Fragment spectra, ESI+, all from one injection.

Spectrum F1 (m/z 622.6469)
95.0853 1 C7H11+
97.1010 1
109.1010 1 C8H13+
123.1165 1
265.2517 1
267.2675 21 C18H35O+
295.2984 1 C20H39O+
296.3301 2 C20H42N+
300.3251 2 C19H42NO+
310.3095 2 C20H40NO+
323.3298 27 C22H43O+
338.3412 1
352.3924 2 C24H50N+
356.3881 2 C23H50NO+
366.3719 1 C24H48NO+
593.6407 1
594.6449 1
604.6380 5 C41H82NO+ (loss of H2O)
622.6476 100 C41H84NO2+ precursor
Best ion formula, uncertain: C41H84NO2+. tR 65.6 min.

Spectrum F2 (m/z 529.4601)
109.1009 1
123.1163 1
135.0797 2
147.0434 24 C9H7O2+
165.0539 100 C9H9O3+
175.1111 7 C12H15O+
203.1059 21 C13H15O2+
204.1376 2
219.1732 1
221.1162 63 C13H17O3+
235.1684 2
259.1682 41 C17H23O2+
277.1781 2
485.4524 1
Composition C35H61O3+; not identified further. Class: Fatty Acyls. tR 62.9 min.

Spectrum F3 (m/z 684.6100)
95.0853 6 C7H11+
97.1009 1
109.1009 6 C8H13+
123.1164 2
149.0442 1
155.1425 1
165.1631 1
183.1738 10 C12H23O+
211.2050 4 C14H27O+
221.0836 2
225.0419 1
239.0941 1
257.2110 1
341.0165 3
355.0687 5
359.0274 5
411.3456 9 C25H47O4+
429.0878 5
439.3766 61 C27H51O4+
467.4082 100 C29H55O4+
495.4396 10 C31H59O4+ (loss of C10H23NO2)
523.4707 1
553.6094 4
triacylglycerol; TG 38:0; C41H78O6; [M+NH4]+. tR 65.5 min.

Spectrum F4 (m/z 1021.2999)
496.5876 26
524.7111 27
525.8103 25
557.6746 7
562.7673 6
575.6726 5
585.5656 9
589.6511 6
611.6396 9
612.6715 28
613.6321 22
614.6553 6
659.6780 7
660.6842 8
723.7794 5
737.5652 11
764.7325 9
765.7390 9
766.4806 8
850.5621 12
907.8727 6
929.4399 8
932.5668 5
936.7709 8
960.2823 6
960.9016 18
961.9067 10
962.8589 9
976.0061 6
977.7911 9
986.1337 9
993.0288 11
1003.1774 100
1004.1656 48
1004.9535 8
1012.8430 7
No annotation. tR 67.1 min.

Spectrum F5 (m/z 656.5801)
93.0698 1
95.0854 55 C7H11+
97.1010 10 C7H13+
107.0853 2
109.1009 49 C8H13+
111.1166 3
119.0852 1
121.1010 2
123.1164 16 C9H15+
127.1113 2
135.1169 2
137.1320 5 C10H17+
149.1326 1
155.1426 10 C10H19O+
165.1633 9 C12H21+
183.1739 47 C12H23O+
211.2051 5 C14H27O+
250.2520 12 C17H32N+
252.2676 10 C17H34N+
257.2106 5 C15H29O3+
262.2523 90 C18H32N+
264.2679 90 C18H34N+
280.2626 16 C18H34NO+
282.2784 16 C18H36NO+
290.2838 5 C20H36N+
292.2991 4
308.2941 1
383.3145 3
411.3460 20 C25H47O4+
439.3767 100 C27H51O4+
467.4088 16 C29H55O4+ (loss of C10H23NO2)
495.4399 3
525.5783 4
638.6233 3
Composition C39H78NO6+; not identified further. tR 63.9 min.

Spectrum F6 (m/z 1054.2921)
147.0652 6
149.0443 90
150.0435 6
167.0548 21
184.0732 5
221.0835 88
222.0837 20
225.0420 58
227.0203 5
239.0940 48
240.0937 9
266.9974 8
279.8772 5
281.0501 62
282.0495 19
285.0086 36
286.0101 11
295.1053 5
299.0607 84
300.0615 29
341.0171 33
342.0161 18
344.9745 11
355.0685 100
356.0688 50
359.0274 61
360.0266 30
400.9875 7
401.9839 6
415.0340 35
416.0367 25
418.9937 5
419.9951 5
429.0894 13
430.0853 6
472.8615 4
No confident match or formula. tR 67.9 min.

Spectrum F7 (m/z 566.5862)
95.0853 2
97.1009 2
109.1009 1
111.1165 1
123.1167 1
211.2048 1
239.2362 3
267.2673 100 C18H35O+
270.3146 10 C18H40N+
281.2939 2
282.2781 9 C18H36NO+
283.2816 4
295.2986 3
296.3305 1
298.3098 3
299.3051 4
300.3005 1
300.3282 4
309.3253 2
310.3089 13 C20H40NO+
311.3130 6
323.3294 1
327.3358 3
328.3394 2
394.4395 1
548.5746 26 C37H74NO+ (loss of H2O)
C37H76NO2+; most likely C37H75NO2 as [M+H]+. No structure assigned. tR 63.8 min.

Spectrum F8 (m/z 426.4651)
100.1117 2
114.1274 2
128.1429 1
142.1586 1
156.1738 1
184.2055 1
198.2210 1
226.2518 1
254.2832 1
282.3144 3
296.3296 1
324.3608 3
338.3768 100 C23H48N+ (loss of C5H12O)
339.3848 5
340.3924 9 C23H50N+ (loss of C5H10O)
356.3875 78 C23H50NO+ (loss of C5H10)
370.4034 1
382.4387 4
426.4656 80 C28H60NO+ precursor
Composition C28H60NO+; not identified further. Class: Organonitrogen compounds. tR 67.6 min.

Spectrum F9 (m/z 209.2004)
100.1119 13 C6H14N+ (loss of C7H11N)
110.0962 1
124.1118 1 C8H14N+ (loss of C5H11N)
139.1227 4 C8H15N2+ (loss of C5H10)
152.1429 1 C10H18N+ (loss of C3H7N)
153.1384 2 C9H17N2+ (loss of C4H8)
166.1586 1 C11H20N+ (loss of C2H5N)
182.1899 7 C12H24N+ (loss of HCN)
209.2006 100 C13H25N2+ precursor
C13H25N2+; most likely C13H24N2 as [M+H]+. No structure assigned. tR 66.8 min.

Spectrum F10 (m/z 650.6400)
95.0853 3
97.1010 2
109.1009 2
111.1166 1
123.1165 2
254.2837 1
266.2836 18 C18H36N+
268.2991 1
284.2941 38 C18H38NO+
302.3046 9 C18H40NO2+
349.3456 2
366.3716 3
614.6219 7 C42H80NO+ (loss of 2 H2O)
632.6318 100 C42H82NO2+ (loss of H2O)
650.6340 4
C42H84NO3+; most likely C42H83NO3 as [M+H]+. No structure assigned. tR 64.2 min.

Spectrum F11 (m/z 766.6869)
93.0696 3
95.0853 35 C7H11+
97.1009 13 C7H13+
107.0851 3
109.1008 29 C8H13+
111.0800 7 C7H11O+
111.1165 9 C8H15+
121.1008 15 C9H13+
123.1164 19 C9H15+
133.0855 4
135.1163 14 C10H15+
137.1319 11 C10H17+
149.1318 6 C11H17+
151.1475 3
183.1737 7 C12H23O+
184.0726 6
191.1788 5 C14H23+
209.1893 3
211.2050 22 C14H27O+
219.2101 9 C16H27+
237.2206 10 C16H29O+
239.2360 6 C16H31O+
257.2101 4 C15H29O3+
265.2511 4 C18H33O+
285.2413 19 C17H33O3+
313.2726 8 C19H37O3+
467.4081 27 C29H55O4+
493.4232 42 C31H57O4+
495.4393 77 C31H59O4+
507.4394 11 C32H59O4+
509.4548 9 C32H61O4+
521.4548 100 C33H61O4+
523.4707 27 C33H63O4+
535.4677 4 C34H63O4+
549.4860 30 C35H65O4+
577.5178 6 C37H69O4+ (loss of C10H23NO2)
triacylglycerol; TG 44:1; C47H88O6; [M+NH4]+. tR 68.3 min.

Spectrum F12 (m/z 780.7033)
95.0853 41 C7H11+
97.1009 19 C7H13+
109.1008 35 C8H13+
111.0801 11 C7H11O+
111.1165 11 C8H15+
121.1007 23 C9H13+
123.1163 29 C9H15+
135.1163 20 C10H15+
137.1319 14 C10H17+
149.1319 8 C11H17+
151.1474 5 C11H19+
184.0726 12
191.1788 4
204.1013 7 C12H14NO2+
205.1945 4 C15H25+
211.2048 17 C14H27O+
219.2099 13 C16H27+
220.1319 5 C13H18NO2+
225.2203 10 C15H29O+
237.2202 12 C16H29O+
239.2360 10 C16H31O+
271.2253 4 C16H31O3+
285.2411 21 C17H33O3+
299.2569 19 C18H35O3+
313.2724 14 C19H37O3+
481.4236 12 C30H57O4+
493.4235 5 C31H57O4+
495.4387 16 C31H59O4+
507.4390 46 C32H59O4+
509.4543 100 C32H61O4+
521.4547 63 C33H61O4+
523.4701 33 C33H63O4+
535.4698 75 C34H63O4+
537.4857 25 C34H65O4+
549.4855 16 C35H65O4+
563.5023 9 C36H67O4+
triacylglycerol; TG 45:1; C48H90O6; [M+NH4]+. tR 68.8 min.

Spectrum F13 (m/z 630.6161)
95.0854 1
252.2679 13 C17H34N+
264.2679 100 C18H34N+
282.2784 22 C18H36NO+
612.6065 3
630.6170 3 C42H80NO2+ precursor
Composition C42H80NO2+; not identified further. Class: Sphingolipids. tR 63.4 min.

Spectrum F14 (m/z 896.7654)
91.0540 2
93.0696 5 C7H9+
95.0853 17 C7H11+
97.1008 3
105.0697 2
107.0852 5 C8H11+
109.1008 11 C8H13+
111.0800 1
111.1165 1
119.0851 3
121.1008 8 C9H13+
123.1164 10 C9H15+
133.1007 5 C10H13+
135.1163 6 C10H15+
137.1319 5 C10H17+
147.1163 4
149.1320 5 C11H17+
151.1476 2
153.1266 2
161.1319 5 C12H17+
163.1475 4 C12H19+
175.1474 5 C13H19+
177.1630 2
184.0727 3
189.1629 2
245.2254 6 C18H29+
261.2202 2
263.2360 19 C18H31O+
319.2618 2
337.2724 5 C21H37O3+
525.4637 2
543.4786 1
597.4840 2
599.5016 100 C39H67O4+
601.5133 2
879.7412 1
Lipid: TG 54:6 (C57H98O6, [M+NH4]+). tR 68.9 min.

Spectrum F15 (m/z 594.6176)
95.0853 1
97.1010 1
98.0962 3 C6H12N+
109.1009 1
111.1167 1
112.1118 4 C7H14N+
239.2361 5 C16H31O+
252.2677 2
266.2835 2
267.2675 8 C18H35O+
268.2988 1
270.2783 3 C17H36NO+
280.2990 5 C19H38N+
284.2941 9 C18H38NO+
294.3148 5 C20H40N+
295.2989 8 C20H39O+
296.2934 1
298.3098 7 C19H40NO+
300.3258 1
308.3302 3 C21H42N+
309.3256 4
310.3087 16 C20H40NO+
311.3129 15
312.3253 18 C20H42NO+
322.3460 2
323.3298 3 C22H43O+
324.3247 2
326.3407 5 C21H44NO+
327.3359 6
328.3382 6
338.3406 2
340.3564 10 C22H46NO+
352.3585 1
368.3872 1
576.6060 64 C39H78NO+ (loss of H2O)
594.6154 100 C39H80NO2+ precursor
C39H80NO2+; most likely C39H79NO2 as [M+H]+. No structure assigned. tR 64.3 min.

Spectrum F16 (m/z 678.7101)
95.0851 1 C7H11+
97.1009 1 C7H13+
98.0960 1
109.1007 1 C8H13+
111.1165 1 C8H15+
112.1115 1
123.1162 1
133.0854 1
247.2046 1
291.2309 1
323.3292 3 C22H43O+
336.3604 2 C23H46N+
338.3766 1
340.3559 3 C22H46NO+
350.3768 2 C24H48N+
352.3906 3
354.3713 11 C23H48NO+
356.3868 3 C23H50NO+
366.3710 3 C24H48NO+
368.3873 5 C24H50NO+
594.6525 1
660.6995 21 C45H90NO+ (loss of H2O)
678.7105 100 C45H92NO2+ precursor
Composition C45H92NO2+; not identified further. tR 68.5 min.

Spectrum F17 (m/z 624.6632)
282.3144 1
296.3300 13 C20H42N+
300.3248 2 C19H42NO+
312.3250 1 C20H42NO+
336.3618 1
350.3762 1
352.3922 2 C24H50N+
354.3714 1 C23H48NO+
368.3874 13 C24H50NO+
588.6437 2 C41H82N+ (loss of 2 H2O)
606.6529 17 C41H84NO+ (loss of H2O)
624.6633 100 C41H86NO2+ precursor
C41H86NO2+; most likely C41H85NO2 as [M+H]+. No structure assigned. tR 62.7 min.

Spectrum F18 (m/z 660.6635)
95.0853 2
97.1009 1
109.1009 2
121.1008 2
123.1164 2
135.1161 1
252.2677 12 C17H34N+
264.2677 100 C18H34N+
282.2783 19 C18H36NO+
292.2990 4 C20H38N+
396.4182 2
ceramide; Cer 18:1;O2/26:0; C44H87NO3; [M+H-H2O]+. tR 66.9 min.

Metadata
Organism: Homo sapiens
Mass spectrometer: LTQ Orbitrap Velos
Study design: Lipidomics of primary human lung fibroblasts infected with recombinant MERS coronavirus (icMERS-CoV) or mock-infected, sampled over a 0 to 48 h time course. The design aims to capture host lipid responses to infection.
Sample: material: primary lung fibroblasts; treatment: icMERS-CoV infection; method: lipidomics LC-MS/MS, HSST3 column, positive mode; time: 0 h
Title: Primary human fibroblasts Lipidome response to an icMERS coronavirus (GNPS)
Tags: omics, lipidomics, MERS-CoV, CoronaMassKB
